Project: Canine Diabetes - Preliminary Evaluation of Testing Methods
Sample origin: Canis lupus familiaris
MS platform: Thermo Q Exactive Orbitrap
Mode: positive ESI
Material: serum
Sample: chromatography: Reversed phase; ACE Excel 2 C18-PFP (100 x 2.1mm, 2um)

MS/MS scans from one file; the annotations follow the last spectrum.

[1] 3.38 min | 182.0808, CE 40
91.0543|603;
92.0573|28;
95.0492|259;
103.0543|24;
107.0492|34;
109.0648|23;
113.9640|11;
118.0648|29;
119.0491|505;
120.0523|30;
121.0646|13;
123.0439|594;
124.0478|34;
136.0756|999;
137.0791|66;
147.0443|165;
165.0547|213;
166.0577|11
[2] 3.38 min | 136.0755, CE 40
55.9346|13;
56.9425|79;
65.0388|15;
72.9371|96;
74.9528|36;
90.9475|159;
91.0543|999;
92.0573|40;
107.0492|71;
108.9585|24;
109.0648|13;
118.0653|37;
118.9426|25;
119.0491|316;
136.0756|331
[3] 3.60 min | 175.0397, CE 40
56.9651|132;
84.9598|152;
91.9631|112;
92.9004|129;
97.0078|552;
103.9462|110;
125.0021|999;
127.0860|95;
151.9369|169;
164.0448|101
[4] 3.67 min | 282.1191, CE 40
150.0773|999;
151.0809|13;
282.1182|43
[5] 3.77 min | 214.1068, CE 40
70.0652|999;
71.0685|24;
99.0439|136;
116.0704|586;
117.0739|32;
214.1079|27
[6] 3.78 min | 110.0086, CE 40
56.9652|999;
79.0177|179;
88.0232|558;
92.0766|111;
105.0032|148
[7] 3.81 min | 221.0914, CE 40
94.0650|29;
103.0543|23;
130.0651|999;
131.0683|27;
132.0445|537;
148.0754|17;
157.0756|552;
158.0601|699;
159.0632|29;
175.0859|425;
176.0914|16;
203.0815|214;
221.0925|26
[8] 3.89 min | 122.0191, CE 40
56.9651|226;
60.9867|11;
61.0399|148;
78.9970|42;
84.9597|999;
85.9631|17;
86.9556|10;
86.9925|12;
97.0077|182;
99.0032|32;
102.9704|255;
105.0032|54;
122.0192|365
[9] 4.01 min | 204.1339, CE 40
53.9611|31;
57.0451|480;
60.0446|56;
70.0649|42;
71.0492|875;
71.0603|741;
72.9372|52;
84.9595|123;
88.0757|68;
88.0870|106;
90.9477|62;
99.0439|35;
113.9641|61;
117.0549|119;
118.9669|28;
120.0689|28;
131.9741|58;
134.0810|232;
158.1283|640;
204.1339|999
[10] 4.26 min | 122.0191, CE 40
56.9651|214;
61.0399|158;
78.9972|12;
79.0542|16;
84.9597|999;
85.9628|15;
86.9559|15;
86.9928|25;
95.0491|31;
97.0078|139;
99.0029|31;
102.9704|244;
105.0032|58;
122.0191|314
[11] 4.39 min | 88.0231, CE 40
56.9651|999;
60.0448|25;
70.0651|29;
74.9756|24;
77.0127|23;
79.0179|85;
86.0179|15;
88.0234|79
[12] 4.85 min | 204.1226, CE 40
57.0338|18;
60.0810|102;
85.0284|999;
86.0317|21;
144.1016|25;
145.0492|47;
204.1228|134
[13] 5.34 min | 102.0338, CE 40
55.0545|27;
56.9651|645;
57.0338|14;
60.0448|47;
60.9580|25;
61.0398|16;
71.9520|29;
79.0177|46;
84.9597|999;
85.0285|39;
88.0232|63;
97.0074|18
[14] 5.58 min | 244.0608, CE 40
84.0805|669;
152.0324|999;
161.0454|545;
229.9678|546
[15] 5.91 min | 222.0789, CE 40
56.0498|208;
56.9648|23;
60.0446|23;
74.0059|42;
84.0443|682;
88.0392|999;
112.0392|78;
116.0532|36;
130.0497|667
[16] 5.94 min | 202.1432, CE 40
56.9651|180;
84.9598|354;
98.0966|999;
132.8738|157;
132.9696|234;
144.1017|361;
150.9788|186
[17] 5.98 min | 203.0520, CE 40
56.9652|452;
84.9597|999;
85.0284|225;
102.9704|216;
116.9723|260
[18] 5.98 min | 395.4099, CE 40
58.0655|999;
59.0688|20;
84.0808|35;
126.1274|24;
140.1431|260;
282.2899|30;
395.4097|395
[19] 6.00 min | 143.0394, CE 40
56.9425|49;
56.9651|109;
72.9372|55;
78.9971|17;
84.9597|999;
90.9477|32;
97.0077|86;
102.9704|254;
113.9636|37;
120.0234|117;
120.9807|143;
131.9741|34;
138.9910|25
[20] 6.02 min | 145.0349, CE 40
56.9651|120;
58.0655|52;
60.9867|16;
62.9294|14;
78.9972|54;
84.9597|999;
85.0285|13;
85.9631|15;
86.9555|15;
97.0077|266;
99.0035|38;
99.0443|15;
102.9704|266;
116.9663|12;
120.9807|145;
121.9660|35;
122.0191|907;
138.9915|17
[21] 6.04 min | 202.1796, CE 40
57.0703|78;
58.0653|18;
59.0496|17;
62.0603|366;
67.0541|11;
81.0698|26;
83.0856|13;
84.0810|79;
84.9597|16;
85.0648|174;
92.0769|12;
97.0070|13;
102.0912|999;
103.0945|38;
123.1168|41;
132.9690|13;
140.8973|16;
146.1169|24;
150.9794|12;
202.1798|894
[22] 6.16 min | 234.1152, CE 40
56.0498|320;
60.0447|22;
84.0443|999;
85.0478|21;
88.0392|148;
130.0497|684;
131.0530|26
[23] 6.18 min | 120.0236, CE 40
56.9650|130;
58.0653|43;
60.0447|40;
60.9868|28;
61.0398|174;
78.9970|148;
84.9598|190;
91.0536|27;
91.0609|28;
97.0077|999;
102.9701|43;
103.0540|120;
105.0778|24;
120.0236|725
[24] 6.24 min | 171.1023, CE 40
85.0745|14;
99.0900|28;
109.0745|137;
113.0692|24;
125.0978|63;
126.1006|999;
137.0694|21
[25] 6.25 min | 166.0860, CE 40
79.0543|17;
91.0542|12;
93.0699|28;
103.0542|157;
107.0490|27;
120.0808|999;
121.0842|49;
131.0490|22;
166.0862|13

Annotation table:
1 (182.0808): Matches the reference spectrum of Tyrosine. Formula C9H11NO3, ion [M+H]+, structure NC(Cc1ccc(O)cc1)C(=O)O.
2 (136.0755): The ion is C8H10NO+. Possibly formed in the source. Possibly an in-source product of 1.
3 (175.0397): Unknown.
4 (282.1191): The ion is C11H16N5O4+. Likely class: Purine nucleosides.
5 (214.1068): The ion is C10H16NO4+. Likely class: Carboxylic acids and derivatives. (p = 0.99)
6 (110.0086): Not annotated.
7 (221.0914): Ion C11H13N2O3+, likely [M+H]+ of C11H12N2O3; structure open. Likely class: Indoles and derivatives. (p = 0.99).
Structure candidates for C11H12N2O3 [M+H]+, most likely first: Oxindolylalanine, NC(CC1C(=O)Nc2ccccc21)C(=O)O: 0.39 | 2-amino-3-(3-hydroxyindol-3-yl)propanoic acid, NC(CC1(O)C=Nc2ccccc21)C(=O)O: 0.05 | 2-(3-amino-2-oxo-3,4-dihydro-1H-quinolin-4-yl)acetic acid, NC1C(=O)Nc2ccccc2C1CC(=O)O: 0.04 | NC1CC2(O)C(O)c3ccccc3N2C1=O (in silico): 0.03 | none of these: 0.49
8 (122.0191): No annotation.
9 (204.1339): Ion C8H18N3O3+, likely [M+H]+ of C8H17N3O3; structure open. Likely class: Carboxylic acids and derivatives.
10 (122.0191): Unassigned.
11 (88.0231): Not annotated.
12 (204.1226): Level 2: Acetylcarnitine | C9H17NO4 | [M+H]+ | CC(=O)OC(CC(=O)[O-])C[N+](C)(C)C Shorthand CAR 2:0. Belongs to Lipids and lipid-like molecules > Fatty Acyls.
13 (102.0338): Unknown.
14 (244.0608): Ion C8H15NNaO4S+, likely [M+Na]+ of C8H15NO4S; structure open. Likely class: Carboxylic acids and derivatives. This ion alone may not settle the call.
15 (222.0789): Ion C8H16NO4S+, likely [M+H]+ of C8H15NO4S; structure open. Likely class: Carboxylic acids and derivatives. (p = 0.98).
Structure candidates for C8H15NO4S [M+H]+, most likely first: N-Acetyl-S- (3-hydroxypropyl)-cysteine, CC(=O)NC(CSCCCO)C(=O)O: 0.30 | N-Acetyl-S-(2-hydroxypropyl)-cysteine, CC(=O)NC(CSCC(C)O)C(=O)O: 0.30 | none of these: 0.40
16 (202.1432): The ion is C10H20NO3+.
17 (203.0520): Unknown.
18 (395.4099): HALS: 61260-55-7, C24H50N4, [M+H]+, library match (level 2). SMILES CC1(C)CC(NCCCCCCNC2CC(C)(C)NC(C)(C)C2)CC(C)(C)N1. (Organoheterocyclic compounds)
19 (143.0394): Not annotated.
20 (145.0349): No annotation.
21 (202.1796): Putatively 4-Hydroxy-1-(2-hydroxyethyl)-2,2,6,6-tetramethylpiperidine (C11H23NO2, [M+H]+): CC1(C)CC(O)CC(C)(C)N1CCO
22 (234.1152): Best ion formula, uncertain: C10H20NO3S+. Likely class: Carboxylic acids and derivatives.
Structure candidates, most likely first: CCCC[S+](C)CC(NC(C)=O)C(=O)O as [M]+ (in silico): 0.13 | 2-acetamido-3-pentylsulfanylpropanoic acid, CCCCCSCC(NC(C)=O)C(=O)O as [M+H]+: 0.03 | none of these: 0.84
23 (120.0236): Unassigned.
24 (171.1023): Not annotated.
25 (166.0860): C9H11NO2, seen as [M+H]+. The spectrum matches Phenylalanine, NC(Cc1ccccc1)C(=O)O (MSI level 2). Belongs to Organic acids and derivatives > Carboxylic acids and derivatives.
